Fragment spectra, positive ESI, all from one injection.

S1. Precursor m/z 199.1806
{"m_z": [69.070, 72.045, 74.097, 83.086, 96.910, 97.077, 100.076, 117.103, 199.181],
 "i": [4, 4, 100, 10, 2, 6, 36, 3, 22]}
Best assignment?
C11H23N2O+; most likely C11H22N2O as [M+H]+. No structure assigned. Estimated probability 0.96. Elutes at 14.1 min.
Ranked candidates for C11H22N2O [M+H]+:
- 3-cyclohexyl-1,1-diethylurea, CCN(CC)C(=O)NC1CCCCC1, p=0.20
- other, p=0.80
Annotated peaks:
- 69.070: C5H9+ loss of C6H14N2O
- 72.045: C3H6NO+ loss of C8H17N
- 74.097: C4H12N+ loss of C7H11NO
- 83.086: C6H11+ loss of C5H12N2O
- 97.077: C5H9N2+ loss of C6H14O
- 100.076: C5H10NO+ loss of C6H13N
- 199.181: C11H23N2O+ precursor

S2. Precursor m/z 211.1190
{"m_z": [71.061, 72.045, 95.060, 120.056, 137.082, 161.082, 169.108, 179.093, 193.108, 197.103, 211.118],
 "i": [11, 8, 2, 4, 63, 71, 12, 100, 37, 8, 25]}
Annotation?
C9H15N4O2+; most likely C9H14N4O2 as [M+H]+. No structure assigned. Estimated probability 0.91. Elutes at 14.1 min.
Annotated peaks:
- 71.061: C3H7N2+ loss of C6H8N2O2
- 72.045: C3H6NO+ loss of C6H9N3O
- 120.056: C6H6N3+ loss of C3H9NO2
- 137.082: C6H9N4+ loss of C3H6O2
- 161.082: C8H9N4+ loss of CH6O2
- 169.108: C7H13N4O+ loss of C2H2O
- 179.093: C8H11N4O+ loss of CH4O
- 193.108: C9H13N4O+ loss of H2O
- 197.103: C8H13N4O2+ loss of CH2
- 211.118: C9H15N4O2+ precursor

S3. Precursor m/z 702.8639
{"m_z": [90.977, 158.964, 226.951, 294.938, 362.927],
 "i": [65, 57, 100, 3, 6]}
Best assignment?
No confident match or formula. Elutes at 12.5 min.

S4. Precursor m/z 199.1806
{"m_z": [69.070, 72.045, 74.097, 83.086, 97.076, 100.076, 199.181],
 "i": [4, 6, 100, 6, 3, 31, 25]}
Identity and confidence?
C11H23N2O+; most likely C11H22N2O as [M+H]+. No structure assigned. Class: Organic carbonic acids and derivatives. Estimated probability 0.96. Elutes at 14.0 min.
Ranked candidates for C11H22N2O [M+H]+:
- 3-cyclohexyl-1,1-diethylurea, CCN(CC)C(=O)NC1CCCCC1, p=0.20
- other, p=0.80
Annotated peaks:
- 72.045: C3H6NO+ loss of C8H17N
- 74.097: C4H12N+ loss of C7H11NO
- 83.086: C6H11+ loss of C5H12N2O
- 100.076: C5H10NO+ loss of C6H13N
- 199.181: C11H23N2O+ precursor

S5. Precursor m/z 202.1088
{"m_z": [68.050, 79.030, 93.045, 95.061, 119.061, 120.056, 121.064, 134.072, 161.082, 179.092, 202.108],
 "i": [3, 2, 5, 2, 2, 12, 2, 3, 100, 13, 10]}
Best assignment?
Composition C10H12N5+; not identified further. Estimated probability 0.99. Elutes at 14.3 min.
Annotated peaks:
- 93.045: C5H5N2+ loss of C5H7N3
- 120.056: C6H6N3+ loss of C4H6N2
- 161.082: C8H9N4+ loss of C2H3N
- 202.108: C10H12N5+ precursor

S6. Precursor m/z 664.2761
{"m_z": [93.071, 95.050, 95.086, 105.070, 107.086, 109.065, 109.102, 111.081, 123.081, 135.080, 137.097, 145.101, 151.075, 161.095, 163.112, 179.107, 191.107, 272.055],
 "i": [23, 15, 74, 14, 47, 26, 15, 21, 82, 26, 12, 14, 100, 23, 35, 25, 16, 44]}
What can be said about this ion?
Composition C36H42NO11+; not identified further. Estimated probability 0.93. Elutes at 12.2 min.
Annotated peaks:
- 93.071: C7H9+
- 95.050: C6H7O+
- 95.086: C7H11+
- 105.070: C8H9+
- 107.086: C8H11+
- 109.065: C7H9O+
- 109.102: C8H13+
- 111.081: C7H11O+
- 123.081: C8H11O+
- 135.080: C9H11O+
- 137.097: C9H13O+
- 145.101: C11H13+
- 151.075: C9H11O2+
- 163.112: C11H15O+
- 179.107: C11H15O2+
- 191.107: C12H15O2+
- 272.055: C14H10NO5+

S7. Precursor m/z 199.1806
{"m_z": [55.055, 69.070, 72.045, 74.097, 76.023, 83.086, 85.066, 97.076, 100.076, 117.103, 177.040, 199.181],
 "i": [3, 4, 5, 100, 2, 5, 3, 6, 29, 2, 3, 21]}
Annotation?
C11H23N2O+; most likely C11H22N2O as [M+H]+. No structure assigned. Estimated probability 0.96. Elutes at 14.2 min.
Ranked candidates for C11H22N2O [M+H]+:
- 3-cyclohexyl-1,1-diethylurea, CCN(CC)C(=O)NC1CCCCC1, p=0.20
- other, p=0.80
Annotated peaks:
- 72.045: C3H6NO+ loss of C8H17N
- 74.097: C4H12N+ loss of C7H11NO
- 83.086: C6H11+ loss of C5H12N2O
- 97.076: C5H9N2+ loss of C6H14O
- 100.076: C5H10NO+ loss of C6H13N
- 199.181: C11H23N2O+ precursor

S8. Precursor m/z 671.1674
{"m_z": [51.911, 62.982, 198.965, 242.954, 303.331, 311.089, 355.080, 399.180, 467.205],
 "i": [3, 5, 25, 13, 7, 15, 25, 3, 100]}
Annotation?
Unassigned. Elutes at 13.6 min.

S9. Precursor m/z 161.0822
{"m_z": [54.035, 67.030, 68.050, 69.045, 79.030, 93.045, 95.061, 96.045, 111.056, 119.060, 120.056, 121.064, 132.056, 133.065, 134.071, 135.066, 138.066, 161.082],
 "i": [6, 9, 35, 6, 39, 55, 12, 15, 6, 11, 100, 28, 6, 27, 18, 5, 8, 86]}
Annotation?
Composition C8H9N4+; not identified further. Estimated probability 1.00. Elutes at 14.1 min.
Annotated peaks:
- 54.035: C3H4N+ loss of C5H5N3
- 67.030: C3H3N2+ loss of C5H6N2
- 68.050: C4H6N+ loss of C4H3N3
- 69.045: C3H5N2+ loss of C5H4N2
- 79.030: C4H3N2+ loss of C4H6N2
- 93.045: C5H5N2+ loss of C3H4N2
- 95.061: C5H7N2+ loss of C3H2N2
- 119.060: C7H7N2+ loss of CH2N2
- 120.056: C6H6N3+ loss of C2H3N
- 121.064: C6H7N3+•
- 132.056: C7H6N3+ loss of CH3N
- 134.071: C7H8N3+ loss of HCN
- 135.066: C6H7N4+ loss of C2H2
- 161.082: C8H9N4+ precursor

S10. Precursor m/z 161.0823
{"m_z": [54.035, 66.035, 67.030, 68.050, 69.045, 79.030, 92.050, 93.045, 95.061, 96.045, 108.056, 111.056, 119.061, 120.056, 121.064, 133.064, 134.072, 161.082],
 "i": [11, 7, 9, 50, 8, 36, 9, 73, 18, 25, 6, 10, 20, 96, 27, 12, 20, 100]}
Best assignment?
Composition C8H9N4+; not identified further. Estimated probability 1.00. Elutes at 14.2 min.
Annotated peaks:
- 54.035: C3H4N+ loss of C5H5N3
- 66.035: C4H4N+ loss of C4H5N3
- 67.030: C3H3N2+ loss of C5H6N2
- 68.050: C4H6N+ loss of C4H3N3
- 69.045: C3H5N2+ loss of C5H4N2
- 79.030: C4H3N2+ loss of C4H6N2
- 92.050: C6H6N+ loss of C2H3N3
- 93.045: C5H5N2+ loss of C3H4N2
- 95.061: C5H7N2+ loss of C3H2N2
- 108.056: C5H6N3+ loss of C3H3N
- 119.061: C7H7N2+ loss of CH2N2
- 120.056: C6H6N3+ loss of C2H3N
- 121.064: C6H7N3+•
- 133.064: C7H7N3+•
- 134.072: C7H8N3+ loss of HCN
- 161.082: C8H9N4+ precursor

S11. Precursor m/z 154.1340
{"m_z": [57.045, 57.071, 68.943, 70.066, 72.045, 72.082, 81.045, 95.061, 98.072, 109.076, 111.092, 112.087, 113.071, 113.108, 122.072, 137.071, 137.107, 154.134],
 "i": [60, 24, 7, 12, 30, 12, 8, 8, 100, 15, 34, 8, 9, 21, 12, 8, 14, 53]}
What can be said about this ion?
Composition C8H16N3+; not identified further. Estimated probability 0.99. Elutes at 14.2 min.
Annotated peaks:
- 57.045: C2H5N2+ loss of C6H11N
- 57.071: C4H9+ loss of C4H7N3
- 70.066: C4H8N+ loss of C4H8N2
- 72.082: C4H10N+ loss of C4H6N2
- 81.045: C4H5N2+ loss of C4H11N
- 95.061: C5H7N2+ loss of C3H9N
- 98.072: C4H8N3+ loss of C4H8
- 109.076: C6H9N2+ loss of C2H7N
- 111.092: C6H11N2+ loss of C2H5N
- 112.087: C5H10N3+ loss of C3H6
- 113.108: C6H13N2+ loss of C2H3N
- 137.107: C8H13N2+ loss of NH3
- 154.134: C8H16N3+ precursor

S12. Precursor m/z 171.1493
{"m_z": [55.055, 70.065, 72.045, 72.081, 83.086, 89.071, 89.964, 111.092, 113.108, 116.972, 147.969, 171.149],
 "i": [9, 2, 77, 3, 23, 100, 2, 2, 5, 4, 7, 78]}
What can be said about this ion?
C9H19N2O+; most likely C9H18N2O as [M+H]+. No structure assigned. Estimated probability 0.90. Elutes at 14.3 min.
Ranked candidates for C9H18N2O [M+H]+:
- 3-Cyclohexyl-1,1-dimethylurea, CN(C)C(=O)NC1CCCCC1, p=0.15
- other, p=0.85
Annotated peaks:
- 55.055: C4H7+ loss of C5H12N2O
- 72.045: C3H6NO+ loss of C6H13N
- 83.086: C6H11+ loss of C3H8N2O
- 89.071: C3H9N2O+ loss of C6H10
- 113.108: C6H13N2+ loss of C3H6O
- 171.149: C9H19N2O+ precursor

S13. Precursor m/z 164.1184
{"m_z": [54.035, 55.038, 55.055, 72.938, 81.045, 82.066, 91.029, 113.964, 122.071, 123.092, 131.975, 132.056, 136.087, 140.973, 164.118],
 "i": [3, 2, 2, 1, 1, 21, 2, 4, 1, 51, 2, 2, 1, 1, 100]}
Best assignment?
Composition C9H14N3+; not identified further. Estimated probability 1.00. Elutes at 14.2 min.
Annotated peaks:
- 54.035: C3H4N+ loss of C6H10N2
- 55.055: C4H7+ loss of C5H7N3
- 82.066: C5H8N+ loss of C4H6N2
- 91.029: C5H3N2+ loss of C4H11N
- 123.092: C7H11N2+ loss of C2H3N
- 164.118: C9H14N3+ precursor

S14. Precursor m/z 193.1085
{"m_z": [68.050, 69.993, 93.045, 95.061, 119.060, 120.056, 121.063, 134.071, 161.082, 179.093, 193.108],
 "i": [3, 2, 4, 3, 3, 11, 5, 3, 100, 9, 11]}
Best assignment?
Composition C9H13N4O+; not identified further. Estimated probability 1.00. Elutes at 14.2 min.
Annotated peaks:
- 120.056: C6H6N3+ loss of C3H7NO
- 161.082: C8H9N4+ loss of CH4O
- 179.093: C8H11N4O+ loss of CH2
- 193.108: C9H13N4O+ precursor

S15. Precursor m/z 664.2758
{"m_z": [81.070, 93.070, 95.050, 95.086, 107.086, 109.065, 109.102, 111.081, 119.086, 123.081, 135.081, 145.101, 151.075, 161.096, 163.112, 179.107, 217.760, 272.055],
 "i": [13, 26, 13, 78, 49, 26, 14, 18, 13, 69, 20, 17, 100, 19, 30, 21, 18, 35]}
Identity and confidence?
Composition C36H42NO11+; not identified further. Estimated probability 0.93. Elutes at 12.3 min.
Annotated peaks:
- 81.070: C6H9+
- 93.070: C7H9+
- 95.050: C6H7O+
- 95.086: C7H11+
- 107.086: C8H11+
- 109.065: C7H9O+
- 109.102: C8H13+
- 111.081: C7H11O+
- 119.086: C9H11+
- 123.081: C8H11O+
- 135.081: C9H11O+
- 145.101: C11H13+
- 151.075: C9H11O2+
- 161.096: C11H13O+
- 163.112: C11H15O+
- 179.107: C11H15O2+
- 272.055: C14H10NO5+

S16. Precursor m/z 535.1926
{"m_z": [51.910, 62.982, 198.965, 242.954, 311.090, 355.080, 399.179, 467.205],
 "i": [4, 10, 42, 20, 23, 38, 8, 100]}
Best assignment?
Unknown. Elutes at 13.5 min.

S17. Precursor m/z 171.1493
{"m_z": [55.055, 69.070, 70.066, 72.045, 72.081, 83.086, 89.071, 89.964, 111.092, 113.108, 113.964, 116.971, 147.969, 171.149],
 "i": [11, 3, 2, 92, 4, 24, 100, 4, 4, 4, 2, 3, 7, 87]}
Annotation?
C9H19N2O+; most likely C9H18N2O as [M+H]+. No structure assigned. Estimated probability 0.90. Elutes at 14.2 min.
Ranked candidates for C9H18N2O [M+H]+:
- 3-Cyclohexyl-1,1-dimethylurea, CN(C)C(=O)NC1CCCCC1, p=0.15
- other, p=0.85
Annotated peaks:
- 55.055: C4H7+ loss of C5H12N2O
- 72.045: C3H6NO+ loss of C6H13N
- 83.086: C6H11+ loss of C3H8N2O
- 89.071: C3H9N2O+ loss of C6H10
- 113.108: C6H13N2+ loss of C3H6O
- 171.149: C9H19N2O+ precursor

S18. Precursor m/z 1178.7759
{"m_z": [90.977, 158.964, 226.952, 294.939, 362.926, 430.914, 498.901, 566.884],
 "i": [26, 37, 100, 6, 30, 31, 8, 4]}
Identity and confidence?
No annotation. Elutes at 13.1 min.

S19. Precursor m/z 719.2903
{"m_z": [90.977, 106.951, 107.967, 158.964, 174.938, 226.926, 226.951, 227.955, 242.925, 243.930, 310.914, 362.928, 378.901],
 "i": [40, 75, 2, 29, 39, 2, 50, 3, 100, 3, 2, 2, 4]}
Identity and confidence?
Unassigned. Elutes at 13.9 min.

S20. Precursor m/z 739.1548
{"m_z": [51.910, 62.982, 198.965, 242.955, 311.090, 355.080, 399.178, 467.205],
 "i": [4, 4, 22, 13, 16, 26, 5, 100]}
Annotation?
Unknown. Elutes at 13.5 min.

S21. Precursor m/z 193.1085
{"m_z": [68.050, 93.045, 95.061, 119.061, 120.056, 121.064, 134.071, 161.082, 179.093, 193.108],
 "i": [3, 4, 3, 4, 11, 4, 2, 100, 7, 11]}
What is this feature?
Composition C9H13N4O+; not identified further. Estimated probability 1.00. Elutes at 14.1 min.
Annotated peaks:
- 93.045: C5H5N2+ loss of C4H8N2O
- 120.056: C6H6N3+ loss of C3H7NO
- 161.082: C8H9N4+ loss of CH4O
- 179.093: C8H11N4O+ loss of CH2
- 193.108: C9H13N4O+ precursor

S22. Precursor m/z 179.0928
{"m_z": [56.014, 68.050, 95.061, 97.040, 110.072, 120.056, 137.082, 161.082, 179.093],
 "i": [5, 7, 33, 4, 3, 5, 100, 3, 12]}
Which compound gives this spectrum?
Composition C8H11N4O+; not identified further. Estimated probability 1.00. Elutes at 14.1 min.
Annotated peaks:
- 56.014: C2H2NO+ loss of C6H9N3
- 68.050: C4H6N+ loss of C4H5N3O
- 95.061: C5H7N2+ loss of C3H4N2O
- 120.056: C6H6N3+ loss of C2H5NO
- 137.082: C6H9N4+ loss of C2H2O
- 179.093: C8H11N4O+ precursor

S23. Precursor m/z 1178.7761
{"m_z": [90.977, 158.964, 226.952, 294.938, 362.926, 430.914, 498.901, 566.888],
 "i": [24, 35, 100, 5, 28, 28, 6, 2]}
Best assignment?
Unknown. Elutes at 12.8 min.

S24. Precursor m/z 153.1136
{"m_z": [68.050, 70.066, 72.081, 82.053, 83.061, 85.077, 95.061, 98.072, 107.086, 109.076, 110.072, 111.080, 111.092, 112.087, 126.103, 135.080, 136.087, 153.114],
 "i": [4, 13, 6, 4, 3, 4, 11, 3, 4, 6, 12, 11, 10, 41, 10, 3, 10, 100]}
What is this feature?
Composition C7H13N4+; not identified further. Estimated probability 0.99. Elutes at 14.2 min.
Annotated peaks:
- 68.050: C4H6N+ loss of C3H7N3
- 70.066: C4H8N+ loss of C3H5N3
- 72.081: C4H10N+ loss of C3H3N3
- 83.061: C4H7N2+ loss of C3H6N2
- 85.077: C4H9N2+ loss of C3H4N2
- 95.061: C5H7N2+ loss of C2H6N2
- 98.072: C4H8N3+ loss of C3H5N
- 109.076: C6H9N2+ loss of CH4N2
- 110.072: C5H8N3+ loss of C2H5N
- 111.092: C6H11N2+ loss of CH2N2
- 112.087: C5H10N3+ loss of C2H3N
- 126.103: C6H12N3+ loss of HCN
- 136.087: C7H10N3+ loss of NH3
- 153.114: C7H13N4+ precursor

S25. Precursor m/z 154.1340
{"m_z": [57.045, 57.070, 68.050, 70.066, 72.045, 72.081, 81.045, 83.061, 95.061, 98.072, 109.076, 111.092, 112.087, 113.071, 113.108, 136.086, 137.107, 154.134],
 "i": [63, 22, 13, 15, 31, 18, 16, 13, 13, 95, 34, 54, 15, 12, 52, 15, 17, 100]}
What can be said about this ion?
Composition C8H16N3+; not identified further. Estimated probability 0.99. Elutes at 14.2 min.
Annotated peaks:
- 57.045: C2H5N2+ loss of C6H11N
- 57.070: C4H9+ loss of C4H7N3
- 68.050: C4H6N+ loss of C4H10N2
- 70.066: C4H8N+ loss of C4H8N2
- 72.081: C4H10N+ loss of C4H6N2
- 81.045: C4H5N2+ loss of C4H11N
- 83.061: C4H7N2+ loss of C4H9N
- 95.061: C5H7N2+ loss of C3H9N
- 98.072: C4H8N3+ loss of C4H8
- 109.076: C6H9N2+ loss of C2H7N
- 111.092: C6H11N2+ loss of C2H5N
- 112.087: C5H10N3+ loss of C3H6
- 113.108: C6H13N2+ loss of C2H3N
- 137.107: C8H13N2+ loss of NH3
- 154.134: C8H16N3+ precursor

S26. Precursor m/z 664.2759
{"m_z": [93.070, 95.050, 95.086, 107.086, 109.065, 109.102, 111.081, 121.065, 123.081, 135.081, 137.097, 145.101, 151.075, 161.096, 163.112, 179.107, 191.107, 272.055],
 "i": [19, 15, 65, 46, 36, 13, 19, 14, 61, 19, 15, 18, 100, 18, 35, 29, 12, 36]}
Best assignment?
Composition C36H42NO11+; not identified further. Estimated probability 0.93. Elutes at 12.1 min.
Annotated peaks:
- 93.070: C7H9+
- 95.050: C6H7O+
- 95.086: C7H11+
- 107.086: C8H11+
- 109.065: C7H9O+
- 109.102: C8H13+
- 111.081: C7H11O+
- 121.065: C8H9O+
- 123.081: C8H11O+
- 135.081: C9H11O+
- 137.097: C9H13O+
- 145.101: C11H13+
- 151.075: C9H11O2+
- 161.096: C11H13O+
- 163.112: C11H15O+
- 179.107: C11H15O2+
- 191.107: C12H15O2+
- 272.055: C14H10NO5+

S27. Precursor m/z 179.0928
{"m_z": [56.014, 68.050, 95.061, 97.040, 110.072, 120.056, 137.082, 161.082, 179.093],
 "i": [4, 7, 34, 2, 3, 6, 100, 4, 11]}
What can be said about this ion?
Composition C8H11N4O+; not identified further. Estimated probability 1.00. Elutes at 14.2 min.
Annotated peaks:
- 68.050: C4H6N+ loss of C4H5N3O
- 95.061: C5H7N2+ loss of C3H4N2O
- 120.056: C6H6N3+ loss of C2H5NO
- 137.082: C6H9N4+ loss of C2H2O
- 179.093: C8H11N4O+ precursor

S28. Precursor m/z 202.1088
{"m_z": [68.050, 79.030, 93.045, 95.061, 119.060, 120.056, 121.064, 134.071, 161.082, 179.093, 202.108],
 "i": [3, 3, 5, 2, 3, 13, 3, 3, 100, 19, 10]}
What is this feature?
Composition C10H12N5+; not identified further. Estimated probability 0.99. Elutes at 14.1 min.
Annotated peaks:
- 93.045: C5H5N2+ loss of C5H7N3
- 120.056: C6H6N3+ loss of C4H6N2
- 161.082: C8H9N4+ loss of C2H3N
- 202.108: C10H12N5+ precursor

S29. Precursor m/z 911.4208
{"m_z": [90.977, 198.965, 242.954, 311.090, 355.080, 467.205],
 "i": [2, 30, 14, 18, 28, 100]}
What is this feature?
No confident match or formula. Elutes at 13.5 min.

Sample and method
Acquired on: Q Exactive HF
Preparation in this study: Commercial natural product pool at 5 ug/mL; Q Exactive HF LC-MS/MS in DDA mode with varied acquisition parameters.
Study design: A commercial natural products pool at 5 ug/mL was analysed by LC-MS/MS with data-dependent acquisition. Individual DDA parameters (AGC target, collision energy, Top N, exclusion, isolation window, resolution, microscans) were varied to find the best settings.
Sample metadata: method: DDA, Top 3; material: commercial natural products pool; dose: 5 ug/mL
Data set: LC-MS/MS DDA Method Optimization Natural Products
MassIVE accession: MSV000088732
